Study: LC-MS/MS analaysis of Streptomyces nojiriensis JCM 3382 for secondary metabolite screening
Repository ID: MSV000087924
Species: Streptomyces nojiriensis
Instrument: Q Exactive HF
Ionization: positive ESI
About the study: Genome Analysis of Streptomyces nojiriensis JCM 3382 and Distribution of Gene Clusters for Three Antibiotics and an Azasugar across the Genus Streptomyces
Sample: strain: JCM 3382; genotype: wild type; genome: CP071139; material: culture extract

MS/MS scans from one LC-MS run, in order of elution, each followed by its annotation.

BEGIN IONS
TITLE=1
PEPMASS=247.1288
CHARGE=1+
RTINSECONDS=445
86.0971 100 C5H12N+ (C5H7NO5 lost)
201.1236 63 C9H17N2O3+ (CH2O2 lost)
132.1021 48 C6H14NO2+ (C4H5NO3 lost)
70.0296 31 C3H4NO+ (C7H15NO4 lost)
201.1027 21
74.0245 14 C2H4NO2+ (C8H15NO3 lost)
155.1180 11 C8H15N2O+ (C2H4O4 lost)
156.0810 8
202.1067 7
88.0399 7 C3H6NO2+ (C7H13NO3 lost)
END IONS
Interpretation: Likely formula C10H18N2O5 ([M+H]+, ion C10H19N2O5+).
Chance of each structure for C10H18N2O5 [M+H]+: beta-Aspartylleucine, CC(C)CC(NC(=O)CC(N)C(=O)O)C(=O)O, p=0.43 | Asp-Ile, CCC(C)C(NC(=O)C(N)CC(=O)O)C(=O)O, p=0.03 | not listed, p=0.54

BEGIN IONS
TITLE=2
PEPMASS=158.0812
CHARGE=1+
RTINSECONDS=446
112.0761 100 C6H10NO+ (CH2O2 lost)
158.0815 80 precursor
144.0935 21
131.0857 18
84.0814 14 C5H10N+ (C2H2O3 lost)
114.0553 13 C5H8NO2+ (C2H4O lost)
84.0451 9 C4H6NO+ (C3H6O2 lost)
130.0864 9 C6H12NO2+ (CO lost)
111.0559 9
119.0860 7
END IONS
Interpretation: The ion is C7H12NO3+. Likely class: Carboxylic acids and derivatives.

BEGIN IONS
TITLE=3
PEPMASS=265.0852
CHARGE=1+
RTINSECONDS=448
150.0585 100 C5H12NO2S+ (C4H5NO3 lost)
171.0765 95 C7H11N2O3+ (C2H6O2S lost)
104.0533 74 C4H10NS+ (C5H7NO5 lost)
70.0296 74 C3H4NO+ (C6H13NO4S lost)
133.0320 54 C5H9O2S+ (C4H8N2O3 lost)
144.0657 22 C6H10NO3+ (C3H7NO2S lost)
74.0244 22 C2H4NO2+ (C7H13NO3S lost)
219.0801 20 C8H15N2O3S+ (CH2O2 lost)
56.0504 14 C3H6N+
102.0555 12 C4H8NO2+ (C5H9NO3S lost)
END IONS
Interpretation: Likely formula C9H16N2O5S ([M+H]+, ion C9H17N2O5S+).
Chance of each structure for C9H16N2O5S [M+H]+: CSCCC(NC(=O)CC(N)C(=O)O)C(=O)O, p=0.44 | Asp-Met, CSCCC(NC(=O)C(N)CC(=O)O)C(=O)O, p=0.04 | not listed, p=0.52

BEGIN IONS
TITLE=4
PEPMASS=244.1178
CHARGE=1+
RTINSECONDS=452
198.1127 100 C10H16NO3+ (CH2O2 lost)
130.0500 65 C5H8NO3+ (C6H10O2 lost)
244.1178 60 precursor
86.0971 55 C5H12N+ (C6H6O5 lost)
84.0450 39 C4H6NO+ (C7H12O4 lost)
169.0861 20 C9H13O3+ (C2H5NO2 lost)
142.0500 20 C6H8NO3+ (C5H10O2 lost)
69.0707 14 C5H9+ (C6H9NO5 lost)
181.0607 12
70.0660 11 C4H8N+ (C7H10O5 lost)
END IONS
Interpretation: The ion is C11H18NO5+. Likely class: Carboxylic acids and derivatives.

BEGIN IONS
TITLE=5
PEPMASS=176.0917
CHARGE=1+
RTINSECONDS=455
130.0865 100 C6H12NO2+ (CH2O2 lost)
176.0919 74 precursor
112.0761 72 C6H10NO+ (CH2O2 + H2O lost)
158.0813 42 C7H12NO3+ (H2O lost)
84.0450 5 C4H6NO+ (C3H8O3 lost)
131.0900 5
132.0657 5
131.0343 4 C5H7O4+ (C2H7N lost)
113.0792 4
85.0290 4 C4H5O2+ (C3H9NO2 lost)
END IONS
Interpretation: Level 2: C7H13NO4 | [M+H]+ | CCNC(CCC(=O)O)C(=O)O

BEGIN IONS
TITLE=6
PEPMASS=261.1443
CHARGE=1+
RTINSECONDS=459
86.0971 100 C5H12N+ (C6H9NO5 lost)
132.1021 64 C6H14NO2+ (C5H7NO3 lost)
84.0451 28 C4H6NO+ (C7H15NO4 lost)
198.1127 22 C10H16NO3+ (CH5NO2 lost)
130.0501 22 C5H8NO3+ (C6H13NO2 lost)
244.1181 17 C11H18NO5+ (NH3 lost)
228.0982 6
261.1453 5 precursor
87.1003 5
133.1054 4
END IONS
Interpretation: [M+H]+ of gamma-Glutamylleucine (C11H20N2O5); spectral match. CC(C)CC(NC(=O)CCC(N)C(=O)O)C(=O)O No standard was run, so an isomer is possible.

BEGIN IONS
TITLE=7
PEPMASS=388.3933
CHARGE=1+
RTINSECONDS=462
388.3938 100 precursor
91.0548 28 C7H7+
296.3313 28 C20H42N+ (C7H8 lost)
58.0661 10 C3H8N+
86.0970 6 C5H12N+
297.3345 5
244.1179 4
132.1022 3
72.0816 3 C4H10N+
158.1178 2
END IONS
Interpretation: The ion is C27H50N+.

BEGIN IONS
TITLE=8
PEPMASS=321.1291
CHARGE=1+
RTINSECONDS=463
162.0762 100 C6H12NO4+ (C6H9NO4 lost)
176.0708 19 C10H10NO2+ (C2H11NO6 lost)
144.0656 11 C6H10NO3+ (C6H11NO5 lost)
160.0606 11 C6H10NO4+ (C6H11NO4 lost)
158.0928 9
148.0606 7 C5H10NO4+ (C7H11NO4 lost)
163.0797 7
130.0500 7 C5H8NO3+ (C7H13NO5 lost)
159.0965 7
102.0554 6 C4H8NO2+
END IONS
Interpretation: Likely formula C12H20N2O8 ([M+H]+, ion C12H21N2O8+).
